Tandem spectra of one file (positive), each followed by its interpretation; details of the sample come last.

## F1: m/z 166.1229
strong (>30%): 96.0449 [C5H6NO+] 120.0810 [C8H10N+] 166.1226 [C10H16NO+ precursor]
weak (<5%): 80.0501 103.0546 [C8H7+] 131.0492 138.0550
Interpretation: Composition C10H16NO+; not identified further. (p = 0.99). Retention 2.7 min.

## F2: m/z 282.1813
strong (>30%): 82.0658 [C5H8N+] 114.0917 [C6H12NO+] 238.1914 [C13H24N3O+] 282.1816 [C14H24N3O3+ precursor]
medium (5-30%): 84.0814 [C5H10N+] 108.0811 [C7H10N+] 112.0761 [C6H10NO+] 123.0556 [C6H7N2O+] 205.1338 [C12H17N2O+] 238.0661 264.1715 [C14H22N3O2+]
weak (<5%): 86.0970 112.0510 116.0709 124.0591 143.1177 148.0506 [C7H6N3O+] 169.1341 171.1493 179.1542 205.0863 222.1608 [C12H20N3O+] 241.0168 259.0478 264.1257
Interpretation: Tentative composition C14H24N3O3+. Another ion of the same compound would help confirm this. (p = 0.52). Retention 2.7 min.

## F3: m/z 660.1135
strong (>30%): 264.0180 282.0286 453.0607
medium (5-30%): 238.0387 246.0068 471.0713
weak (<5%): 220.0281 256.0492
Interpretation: Not annotated. Retention 2.8 min.

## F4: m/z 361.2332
strong (>30%): 84.0814 [C5H10N+] 130.0864 [C6H12NO2+] 301.2122 [C15H29N2O4+] 361.2336 [C17H33N2O6+ precursor]
medium (5-30%): 86.0970 [C5H12N+] 116.0709 [C5H10NO2+] 172.1332 [C9H18NO2+] 200.1282 [C10H18NO3+] 232.1541 [C11H22NO4+] 238.1800 [C14H24NO2+] 256.1906 [C14H26NO3+] 284.1856 [C15H26NO4+] 307.1651 325.1759 343.1862
weak (<5%): 84.0449 130.0501 [C5H8NO3+] 154.1229 [C9H16NO+] 162.0549 [C9H8NO2+] 163.0585 164.1072 [C10H14NO+] 182.1176 [C10H16NO2+] 199.1077 218.1390 [C10H20NO4+] 240.1957 [C14H26NO2+] 283.2012 298.2012 [C16H28NO4+] 316.2117 [C16H30NO5+]
Interpretation: C17H33N2O6+; most likely C17H32N2O6 as [M+H]+. No structure assigned. Likely class: Carboxylic acids and derivatives. (p = 0.80). Retention 2.8 min.

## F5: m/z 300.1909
strong (>30%): 86.0970 [C5H12N+] 116.0710 [C5H10NO2+] 157.1336 [C8H17N2O+]
medium (5-30%): 89.0603 133.0861 185.1285 [C9H17N2O2+] 187.1078 [C8H15N2O3+] 254.1133 283.1752
weak (<5%): 84.0814 133.0319 177.1124 300.1896 [C14H26N3O4+ precursor]
Interpretation: C14H26N3O4+; most likely C14H25N3O4 as [M+H]+. No structure assigned. (p = 0.97). Retention 2.8 min.

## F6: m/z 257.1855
strong (>30%): 140.1434 [C9H18N+] 257.1859 [C13H25N2O3+ precursor]
medium (5-30%): 84.0814 [C5H10N+] 98.0969 [C6H12N+]
weak (<5%): 100.0761
Interpretation: C13H25N2O3+; most likely C13H24N2O3 as [M+H]+. No structure assigned. (p = 0.96). Retention 2.9 min.

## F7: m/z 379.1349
strong (>30%): 216.0881 [C10H10N5O+] 286.0934 [C13H12N5O3+] 379.1357 [C15H19N6O6+ precursor]
medium (5-30%): 204.0880 [C9H10N5O+] 230.1035 240.0879 242.1037 246.0985 258.0985 361.1260 [C15H17N6O5+]
weak (<5%): 84.0813 86.0970 116.0709 [C5H10NO2+] 218.1034 244.0827 283.0934 315.1217 [C14H15N6O3+] 329.0990 333.1309 347.1100 [C14H15N6O5+]
Interpretation: C15H19N6O6+; most likely C15H18N6O6 as [M+H]+. No structure assigned. (p = 0.91). Retention 2.9 min.
Ranked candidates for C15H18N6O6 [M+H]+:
COC(=O)NC(C(=O)O)C(O)Cc1c(C)nc2n(C)c3nc[nH]c3c(=O)n12 (in silico): 22%
other: 78%

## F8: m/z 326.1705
strong (>30%): 280.1656 [C14H22N3O3+] 326.1711 [C15H24N3O5+ precursor]
medium (5-30%): 86.0970 [C5H12N+] 110.0717 [C5H8N3+] 116.0710 [C5H10NO2+] 183.1493 [C10H19N2O+] 211.1441 [C11H19N2O2+] 213.1234 [C10H17N2O3+] 262.1553 [C14H20N3O2+] 265.1547 [C14H21N2O3+]
weak (<5%): 84.0814 95.0609 138.1280 209.1654 253.1549 [C13H21N2O3+] 281.1497 282.1817
Interpretation: Composition C15H24N3O5+; not identified further. Likely class: Carboxylic acids and derivatives. (p = 0.94). Retention 2.9 min.

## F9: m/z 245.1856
strong (>30%): 86.0970 [C5H12N+]
medium (5-30%): 85.0402 [C3H5N2O+] 132.1020 [C6H14NO2+] 245.1857 [C12H25N2O3+ precursor]
weak (<5%): 114.0916 199.1805 [C11H23N2O+]
Interpretation: C12H25N2O3+; most likely C12H24N2O3 as [M+H]+. No structure assigned. Likely class: Carboxylic acids and derivatives. (p = 0.99). Retention 2.9 min.
Ranked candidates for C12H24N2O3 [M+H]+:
H-Leu-Ile-OH, CCC(C)C(NC(=O)C(N)CC(C)C)C(=O)O: 8%
Leucylleucine, CC(C)CC(N)C(=O)NC(CC(C)C)C(=O)O: 5%
other: 87%

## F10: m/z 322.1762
strong (>30%): 304.1657 [C16H22N3O3+] 322.1749 [C16H24N3O4+ precursor]
medium (5-30%): 84.0814 [C5H10N+] 86.0970 [C5H12N+] 116.0709 [C5H10NO2+] 138.0526 160.0996 [C10H12N2+•] 161.1074 [C10H13N2+] 179.1178 [C10H15N2O+] 225.1211 258.0760 305.1509 [C16H21N2O4+]
weak (<5%): 110.0714 114.0554 120.0814 129.1025 130.0863 151.1230 162.0551 177.1022 205.1214 215.1190 [C13H15N2O+] 258.1594 276.1698 278.2228 280.2025 286.0711 286.1644
Interpretation: Composition C16H24N3O4+; not identified further. (p = 0.98). Retention 2.9 min.

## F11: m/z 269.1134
strong (>30%): 134.0966 [C9H12N+] 161.1074 [C10H13N2+] 178.0863 [C10H12NO2+] 205.0973 [C11H13N2O2+]
medium (5-30%): 84.0814 [C5H10N+] 130.0864 [C6H12NO2+] 197.1286 [C10H17N2O2+] 223.1080 [C11H15N2O3+] 251.1395 269.1100
weak (<5%): 82.0658 111.0444 138.0913 159.0918 160.0758 162.0915 179.1181 [C10H15N2O+] 221.1284 225.1233 [C11H17N2O3+]
Interpretation: C12H17N2O5+; most likely C12H16N2O5 as [M+H]+. No structure assigned. Likely class: Carboxylic acids and derivatives. (p = 0.97). Retention 2.9 min.
Ranked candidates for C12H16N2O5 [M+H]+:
NC(CCCCn1c(C=O)ccc1C(=O)O)C(=O)O (in silico): 18%
other: 82%

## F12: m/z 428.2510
strong (>30%): 127.0869 [C6H11N2O+] 155.0817 [C7H11N2O2+] 215.1392 [C10H19N2O3+] 272.1606 [C12H22N3O4+]
medium (5-30%): 84.0450 [C4H6NO+] 84.0814 [C5H10N+] 86.0971 [C5H12N+] 110.0717 [C5H8N3+] 116.0710 [C5H10NO2+] 128.0704 [C6H10NO2+] 129.1025 [C6H13N2O+] 130.0864 [C6H12NO2+] 138.0552 [C7H8NO2+] 156.0771 [C6H10N3O2+] 157.0973 [C7H13N2O2+] 213.1234 [C10H17N2O3+] 226.1542 [C11H20N3O2+] 254.1507 [C12H20N3O3+] 255.1327 382.2005 382.2395 384.1771 410.2396 [C19H32N5O5+]
weak (<5%): 167.0819 [C8H11N2O2+] 169.1336 [C9H17N2O+] 195.0767 [C9H11N2O3+] 214.1197 [C9H16N3O3+] 318.1445 [C16H20N3O4+]
Interpretation: C19H34N5O6+; most likely C19H33N5O6 as [M+H]+. No structure assigned. Likely class: Polypeptides. (p = 0.97). Retention 3.1 min.
Ranked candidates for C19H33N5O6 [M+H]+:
CC(C)C(NC(=O)C1CCCN1C(=O)CNC(=O)C(NC(=O)CN)C(C)C)C(=O)O (in silico): 19%
other: 81%

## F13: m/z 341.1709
strong (>30%): 108.0447 [C6H6NO+] 126.0551 [C6H8NO2+] 166.0499 [C8H8NO3+] 297.1443 [C14H21N2O5+] 341.1705 [C16H25N2O6+ precursor]
medium (5-30%): 86.0970 [C5H12N+] 102.0553 [C4H8NO2+] 122.0602 [C7H8NO+] 138.0549 [C7H8NO2+] 170.1174 [C9H16NO2+] 251.1389 [C13H19N2O3+]
weak (<5%): 85.0289 130.0863 295.1657 323.1596
Interpretation: Tentative composition C16H25N2O6+. May be an in-source fragment. (p = 0.85). Retention 3.1 min.

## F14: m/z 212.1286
strong (>30%): 194.1177 [C11H16NO2+]
medium (5-30%): 166.0864 [C9H12NO2+] 212.1279 [C11H18NO3+ precursor]
weak (<5%): 124.0396 [C6H6NO2+] 138.0550 [C7H8NO2+] 152.0707 194.0809
Interpretation: C11H18NO3+; most likely C11H17NO3 as [M+H]+. No structure assigned. (p = 0.95). Retention 3.1 min.
Ranked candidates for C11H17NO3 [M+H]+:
isoproterenol, CC(C)NCC(O)c1ccc(O)c(O)c1: 16%
other: 84%

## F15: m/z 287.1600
strong (>30%): 84.0450 [C4H6NO+] 88.0399 [C3H6NO2+] 116.0709 [C5H10NO2+] 158.1177 [C8H16NO2+] 166.1227 [C10H16NO+] 184.1333 [C10H18NO2+] 269.1497 [C13H21N2O4+] 269.1860 287.1602 [C13H23N2O5+ precursor]
medium (5-30%): 76.0400 [C2H6NO2+] 84.0814 [C5H10N+] 86.0970 [C5H12N+] 87.1003 96.0449 [C5H6NO+] 102.0555 [C4H8NO2+] 112.1124 [C7H14N+] 117.0744 128.0710 [C6H10NO2+] 128.1072 [C7H14NO+] 138.1279 [C9H16N+] 143.1178 [C7H15N2O+] 144.1216 154.1589 [C10H20N+] 173.1287 [C8H17N2O2+] 187.0714 [C7H11N2O4+] 199.0714 [C8H11N2O4+] 241.1544 [C12H21N2O3+] 251.1754
Interpretation: Composition C13H23N2O5+; not identified further. Likely class: Carboxylic acids and derivatives. (p = 0.96). Retention 3.1 min.

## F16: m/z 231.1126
strong (>30%): 231.1128 [C13H15N2O2+ precursor]
medium (5-30%): 80.0501 [C5H6N+] 87.0446 [C4H7O2+] 144.0445 [C9H6NO+] 145.0760 [C9H9N2+] 152.0707 [C8H10NO2+] 213.1021 [C13H13N2O+]
weak (<5%): 83.0610 [C4H7N2+] 84.0813 [C5H10N+] 86.0970 93.0706 [C7H9+] 105.0703 [C8H9+] 106.0736 114.0554 [C5H8NO2+] 118.0654 [C8H8N+] 121.1014 [C9H13+] 130.0652 [C9H8N+] 131.0489 [C9H7O+] 132.1020 134.0602 [C8H8NO+] 135.1169 [C10H15+] 144.0812 [C10H10N+] 158.0964 [C11H12N+] 168.0805 [C12H10N+] 170.0964 [C12H12N+] 188.0708 [C11H10NO2+] 213.1675 214.0866 [C13H12NO2+]
Interpretation: Composition C13H15N2O2+; not identified further. (p = 0.99). Retention 3.1 min.

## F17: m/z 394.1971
strong (>30%): 86.0970 [C5H12N+] 120.0811 [C8H10N+] 394.1970 [C19H28N3O6+ precursor]
medium (5-30%): 84.0814 [C5H10N+] 116.0709 [C5H10NO2+] 189.1025 [C11H13N2O+] 191.0816 [C10H11N2O2+] 219.0767 [C11H11N2O3+] 233.1649 [C14H21N2O+] 235.1074 [C12H15N2O3+] 261.1599 [C15H21N2O2+] 281.1134 [C13H17N2O5+] 348.1923 [C18H26N3O4+] 350.1707 [C17H24N3O5+] 376.1891
weak (<5%): 110.0717 [C5H8N3+] 129.1020 [C6H13N2O+] 130.0862 [C6H12NO2+] 147.0914 [C9H11N2+] 166.0616 [C7H8N3O2+] 173.0708 [C10H9N2O+] 217.0978 [C12H13N2O2+] 219.1109 237.0871 [C11H13N2O4+] 251.1382 [C13H19N2O3+] 263.1024 [C13H15N2O4+] 304.1664 [C16H22N3O3+] 358.1849
Interpretation: C19H28N3O6+; most likely C19H27N3O6 as [M+H]+. No structure assigned. (p = 0.91). Retention 3.2 min.
Ranked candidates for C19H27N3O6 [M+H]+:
Leu-Phe-Asp, CC(C)CC(N)C(=O)NC(Cc1ccccc1)C(=O)NC(CC(=O)O)C(=O)O: 9%
CC(C)CC(N)C(=O)N(C(=O)C(N)Cc1ccccc1)C(CC(=O)O)C(=O)O: 3%
other: 88%

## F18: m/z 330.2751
strong (>30%): 242.1752 [C13H24NO3+] 313.2486 [C17H33N2O3+] 330.2750 [C17H36N3O3+ precursor]
medium (5-30%): 86.0970 [C5H12N+] 116.0710 [C5H10NO2+] 185.1650 [C10H21N2O+] 187.1441 [C9H19N2O2+] 259.2018 [C13H27N2O3+]
weak (<5%): 84.0814 [C5H10N+] 100.0764 129.1027 203.1278 213.1603 224.1644 241.1914
Interpretation: C17H36N3O3+; most likely C17H35N3O3 as [M+H]+. No structure assigned. (p = 0.87). Retention 3.2 min.
Ranked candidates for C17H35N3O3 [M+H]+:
NCCCCNCCCNC(=O)CCCCCCCCC(=O)O (in silico): 12%
NCCCNCCCCNC(=O)CCCCCCCCC(=O)O (in silico): 7%
other: 81%

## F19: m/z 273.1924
strong (>30%): 160.1082 [C6H14N3O2+] 214.1439 [C11H20NO3+] 273.1921 [C12H25N4O3+ precursor]
medium (5-30%): 86.0970 [C5H12N+] 100.0762 [C5H10NO+] 142.0976 [C6H12N3O+] 168.1384 [C10H18NO+] 213.1600 [C11H21N2O2+] 256.1656 [C12H22N3O3+]
weak (<5%): 81.0706 84.0814 [C5H10N+] 101.0600 [C5H9O2+] 109.1016 112.0760 [C6H10NO+] 114.1281 [C7H16N+] 116.0708 [C5H10NO2+] 129.1023 130.0864 132.1020 [C6H14NO2+] 139.1120 [C9H15O+] 167.1544 [C10H19N2+] 173.1323 176.0317 195.0912 210.1605 [C11H20N3O+] 219.1374 255.1131 255.1793
Interpretation: C12H25N4O3+; most likely C12H24N4O3 as [M+H]+. No structure assigned. Likely class: Carboxylic acids and derivatives. (p = 0.95). Retention 3.2 min.
Ranked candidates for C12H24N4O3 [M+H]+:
CCC(C)C(NC(=O)CCCCNC(=N)N)C(=O)O (in silico): 18%
CC(C)CC(NC(=O)CCCCNC(=N)N)C(=O)O (in silico): 4%
other: 78%

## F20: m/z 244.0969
strong (>30%): 96.0449 [C5H6NO+] 103.0546 [C8H7+] 131.0493 [C9H7O+] 244.0965 [C14H14NO3+ precursor]
medium (5-30%): 107.0495 [C7H7O+] 149.0597 [C9H9O2+] 184.1332 198.1121 226.1799
weak (<5%): 79.0548 [C6H7+] 84.0814 86.0969 105.0703 [C8H9+] 116.0710 121.0651 130.0865 166.1224 173.0907 182.1539 198.0917 [C13H12NO+] 208.1335 208.1696 217.0802 226.0862 226.1077 226.1439
Interpretation: Composition C14H14NO3+; not identified further. (p = 0.94). Retention 3.2 min.
Ranked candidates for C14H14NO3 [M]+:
2-(3-hydroxypyridin-1-ium-1-yl)-3-phenylpropanoate, O=C(O)C(Cc1ccccc1)[n+]1cccc(O)c1: 30%
other: 70%

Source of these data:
Source: Mus musculus
Instrument: Q Exactive
Preparation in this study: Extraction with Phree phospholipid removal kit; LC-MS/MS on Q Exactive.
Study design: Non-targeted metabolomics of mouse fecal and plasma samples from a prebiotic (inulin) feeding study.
Material: feces
Treatment: inulin prebiotic
Extract: Phree phospholipid removal kit
Data set: Plasma and Fecal Samples
